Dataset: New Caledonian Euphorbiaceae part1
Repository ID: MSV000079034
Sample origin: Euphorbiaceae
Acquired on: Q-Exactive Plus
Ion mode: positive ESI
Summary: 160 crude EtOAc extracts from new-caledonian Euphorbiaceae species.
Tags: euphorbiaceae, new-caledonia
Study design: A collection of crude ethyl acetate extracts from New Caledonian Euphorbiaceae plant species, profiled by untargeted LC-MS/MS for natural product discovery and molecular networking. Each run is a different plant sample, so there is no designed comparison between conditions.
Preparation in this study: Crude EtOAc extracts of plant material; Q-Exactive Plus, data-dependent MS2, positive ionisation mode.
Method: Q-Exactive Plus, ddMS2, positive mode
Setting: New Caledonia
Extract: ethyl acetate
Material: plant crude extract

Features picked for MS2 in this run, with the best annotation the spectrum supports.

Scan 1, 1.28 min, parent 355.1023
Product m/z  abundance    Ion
337.092      0.08         C16H17O8+ (loss of H2O)
319.081      0.29         C16H15O7+ (loss of 2 H2O)
301.072      0.18         C16H13O6+ (loss of 3 H2O)
289.070      0.25         C15H13O6+ (loss of CH6O3)
273.075      0.15         C15H13O5+ (loss of CH6O4)
265.071      0.06         C13H13O6+ (loss of C3H6O3)
259.060      0.37         C14H11O5+ (loss of C2H8O4)
247.061      0.05         C13H11O5+
245.081      0.21         C14H13O4+
243.027      0.04
236.064      0.05
235.060      1.00         C12H11O5+
233.044      0.07         C12H9O5+
217.049      0.10         C12H9O4+
206.056      0.06
205.049      0.65         C11H9O4+
193.050      0.12         C10H9O4+
65.008       0.06
What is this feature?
Tentative: Isobiflorin (C16H18O9, [M+H]+), OC1C(CO)OC(c2c(O)cc(O)c3c(=O)cc(C)oc23)C(O)C1O, or a close isomer. Class: Organic oxygen compounds / Organooxygen compounds.

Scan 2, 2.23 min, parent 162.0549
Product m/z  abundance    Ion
162.055      0.52         C9H8NO2+ (precursor)
144.044      0.16         C9H6NO+ (loss of H2O)
134.060      0.03         C8H8NO+ (loss of CO)
133.101      0.06
119.086      0.01
119.068      0.03
118.065      1.00         C8H8N+ (loss of CO2)
116.050      0.05         C8H6N+ (loss of CH2O2)
105.070      0.03
102.971      0.01
91.055       0.04         C7H7+ (loss of C2HNO2)
84.960       0.10
63.921       0.03
Identity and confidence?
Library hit: Indole-3-carboxylic acid; C9H7NO2; [M+H]+; O=C(O)c1c[nH]c2ccccc12. No standard was run, so an isomer is possible. Compound class: Organoheterocyclic compounds / Indoles and derivatives.

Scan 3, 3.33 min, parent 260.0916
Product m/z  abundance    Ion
260.091      1.00         C14H14NO4+ (precursor)
246.071      0.03
245.068      0.51         C13H11NO4+•
244.061      0.02         C13H10NO4+ (loss of CH4)
230.044      0.01         C12H8NO4+ (loss of C2H6)
228.061      0.07
227.057      0.73         C13H9NO3+•
216.065      0.11         C12H10NO3+ (loss of C2H4O)
199.062      0.01
198.185      0.01
171.115      0.01
159.117      0.01
157.100      0.01
Identity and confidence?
Level 2: Skimmianine | C14H13NO4 | [M+H]+ | COc1ccc2c(OC)c3ccoc3nc2c1OC. Belongs to Organoheterocyclic compounds > Quinolines and derivatives.

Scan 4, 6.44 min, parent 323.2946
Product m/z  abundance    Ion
175.148      0.22
161.132      0.27         C12H17+
147.117      0.38         C11H15+
135.117      0.26
123.117      0.41         C9H15+
121.101      0.33
111.117      0.34         C8H15+
109.101      0.73         C8H13+
107.086      0.23         C8H11+
97.101       0.59         C7H13+
95.086       1.00         C7H11+
85.101       0.38         C6H13+
83.086       0.79         C6H11+
81.070       0.67         C6H9+
71.086       0.68         C5H11+
69.070       0.76         C5H9+
57.071       0.86         C4H9+
55.055       0.34
What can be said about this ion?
[M+H]+ of C21H38O2. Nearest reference: FA 20:2 methyl ester; the fit is partial. Compound class: fatty acid ester.

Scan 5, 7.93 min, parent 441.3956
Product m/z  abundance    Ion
135.117      0.27
121.101      0.26
111.117      0.17         C8H15+
109.101      0.29         C8H13+
107.086      0.21         C8H11+
97.102       0.62         C7H13+
95.086       0.53         C7H11+
93.070       0.18         C7H9+
85.102       0.34         C6H13+
83.086       0.82         C6H11+
81.070       0.51         C6H9+
71.086       0.61         C5H11+
69.070       0.96         C5H9+
67.055       0.23         C5H7+
63.917       0.18
57.071       1.00         C4H9+
57.034       0.35         C3H5O+
55.055       0.43         C4H7+
Best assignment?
MG 24:1, C27H52O4, [M+H]+ (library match). Double-bond position and branching are not determined. Compound class: monoacylglycerol.

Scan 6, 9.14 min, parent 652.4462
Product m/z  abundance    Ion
173.132      0.44         C13H17+
171.117      0.33         C13H15+
169.101      0.30         C13H13+
159.117      0.55         C12H15+
157.101      0.47         C12H13+
147.117      0.32         C11H15+
145.101      1.00         C11H13+
135.117      0.42
133.101      0.74
131.085      0.39         C10H11+
121.101      0.62
119.086      0.84         C9H11+
109.101      0.34         C8H13+
107.086      0.43         C8H11+
105.070      0.52         C8H9+
95.086       0.33         C7H11+
93.070       0.43         C7H9+
81.070       0.50         C6H9+
Annotation?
[M+NH4]+, C36H58O9, CC(CC=CC(C)(C)O)C1CCC2(C)C3C(OC4OC(CO)C(O)C(O)C4O)C=C4C(CCC(O)C4(C)C)C3(C=O)CCC12C, Momordicoside L [level 2] A positional isomer or stereoisomer could give the same spectrum. Class: Lipids and lipid-like molecules > Steroids and steroid derivatives.
